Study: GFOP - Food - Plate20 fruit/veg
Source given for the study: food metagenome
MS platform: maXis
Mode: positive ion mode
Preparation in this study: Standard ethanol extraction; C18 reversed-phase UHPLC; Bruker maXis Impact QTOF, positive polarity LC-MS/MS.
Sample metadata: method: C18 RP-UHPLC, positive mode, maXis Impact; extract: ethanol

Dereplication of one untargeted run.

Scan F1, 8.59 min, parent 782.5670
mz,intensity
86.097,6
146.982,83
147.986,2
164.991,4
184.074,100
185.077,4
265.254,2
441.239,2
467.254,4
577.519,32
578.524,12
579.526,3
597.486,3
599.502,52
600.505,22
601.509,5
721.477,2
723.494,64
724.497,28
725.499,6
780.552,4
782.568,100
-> Composition C42H82NNaO8P+; not identified further.
Assigned peaks: 86.097 C5H12N+; 146.982 C2H5NaO4P+; 467.254 C23H41NaO6P+; 577.519 C37H69O4+; 723.494 C39H73NaO8P+ (loss of C3H9N); 782.568 precursor

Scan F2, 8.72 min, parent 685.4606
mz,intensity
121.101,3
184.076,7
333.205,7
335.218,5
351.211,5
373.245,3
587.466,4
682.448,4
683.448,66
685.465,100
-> Not annotated.

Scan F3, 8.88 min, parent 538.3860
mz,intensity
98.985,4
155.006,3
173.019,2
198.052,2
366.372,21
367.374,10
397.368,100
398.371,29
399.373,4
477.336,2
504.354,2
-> Level 3: LPE 22:0 | C27H56NO7P | [M+H]+.
Assigned peaks: 366.372 C24H48NO+; 397.368 C25H49O3+

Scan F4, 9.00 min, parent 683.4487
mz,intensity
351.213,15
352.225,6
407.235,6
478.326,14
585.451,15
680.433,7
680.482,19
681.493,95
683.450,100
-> No confident match or formula.

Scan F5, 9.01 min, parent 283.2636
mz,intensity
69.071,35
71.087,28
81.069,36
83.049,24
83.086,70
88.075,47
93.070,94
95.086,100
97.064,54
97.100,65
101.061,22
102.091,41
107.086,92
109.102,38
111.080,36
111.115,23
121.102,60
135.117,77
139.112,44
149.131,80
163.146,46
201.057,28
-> Composition C18H35O2+; not identified further. May be an in-source fragment.
Assigned peaks: 81.069 C6H9+; 83.049 C5H7O+; 83.086 C6H11+; 93.070 C7H9+; 95.086 C7H11+; 97.064 C6H9O+; 97.100 C7H13+; 107.086 C8H11+; 111.080 C7H11O+; 135.117 C10H15+; 139.112 C9H15O+

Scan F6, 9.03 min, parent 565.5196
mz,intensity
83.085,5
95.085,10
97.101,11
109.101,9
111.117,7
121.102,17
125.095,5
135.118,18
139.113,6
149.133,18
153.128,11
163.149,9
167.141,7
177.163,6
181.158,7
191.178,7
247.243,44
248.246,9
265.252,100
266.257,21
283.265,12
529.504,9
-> Composition C36H69O4+; not identified further. Class: Fatty Acyls.
Assigned peaks: 83.085 C6H11+; 95.085 C7H11+; 97.101 C7H13+; 109.101 C8H13+; 111.117 C8H15+; 121.102 C9H13+; 135.118 C10H15+; 139.113 C9H15O+; 149.133 C11H17+; 153.128 C10H17O+; 163.149 C12H19+; 181.158 C12H21O+; 265.252 C18H33O+

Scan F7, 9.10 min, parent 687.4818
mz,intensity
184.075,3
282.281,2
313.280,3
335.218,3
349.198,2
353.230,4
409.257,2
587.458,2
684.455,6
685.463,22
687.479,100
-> Not annotated.

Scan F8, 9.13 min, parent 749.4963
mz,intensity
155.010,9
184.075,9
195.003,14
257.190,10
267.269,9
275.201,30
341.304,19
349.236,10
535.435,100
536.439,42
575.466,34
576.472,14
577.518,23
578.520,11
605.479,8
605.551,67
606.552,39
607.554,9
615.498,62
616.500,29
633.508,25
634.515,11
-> No annotation.

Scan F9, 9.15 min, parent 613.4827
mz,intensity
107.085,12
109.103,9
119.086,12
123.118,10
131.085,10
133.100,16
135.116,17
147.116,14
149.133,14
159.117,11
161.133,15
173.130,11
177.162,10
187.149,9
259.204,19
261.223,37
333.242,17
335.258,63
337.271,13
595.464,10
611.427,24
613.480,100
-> Likely formula C39H64O5 ([M+H]+, ion C39H65O5+). Class: Glycerolipids.
Assigned peaks: 107.085 C8H11+; 119.086 C9H11+; 123.118 C9H15+; 131.085 C10H11+; 135.116 C10H15+; 147.116 C11H15+; 149.133 C11H17+; 159.117 C12H15+; 161.133 C12H17+; 333.242 C21H33O3+; 335.258 C21H35O3+; 613.480 precursor

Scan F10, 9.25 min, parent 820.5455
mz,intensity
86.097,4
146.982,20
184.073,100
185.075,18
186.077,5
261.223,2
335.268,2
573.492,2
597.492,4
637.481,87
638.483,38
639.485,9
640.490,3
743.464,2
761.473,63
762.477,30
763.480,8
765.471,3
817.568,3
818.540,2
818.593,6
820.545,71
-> Composition C44H80NNaO9P+; not identified further. Class: Glycerophospholipids.
Assigned peaks: 146.982 C2H5NaO4P+; 761.473 C41H71NaO9P+ (loss of C3H9N); 820.545 precursor

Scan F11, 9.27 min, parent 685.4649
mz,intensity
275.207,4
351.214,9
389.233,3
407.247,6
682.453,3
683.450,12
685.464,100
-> No annotation.

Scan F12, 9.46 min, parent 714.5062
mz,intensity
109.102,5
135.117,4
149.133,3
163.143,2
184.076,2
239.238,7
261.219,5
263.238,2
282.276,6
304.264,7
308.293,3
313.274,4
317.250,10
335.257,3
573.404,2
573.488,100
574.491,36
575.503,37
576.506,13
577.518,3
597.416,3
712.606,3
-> [M+H]+ of PE 34:3, C39H72NO8P (rule-based lipid annotation). Only the total of carbons and double bonds is known.
Assigned peaks: 304.264 C20H34NO+; 313.274 C19H37O3+; 573.488 C37H65O4+; 575.503 C37H67O4+
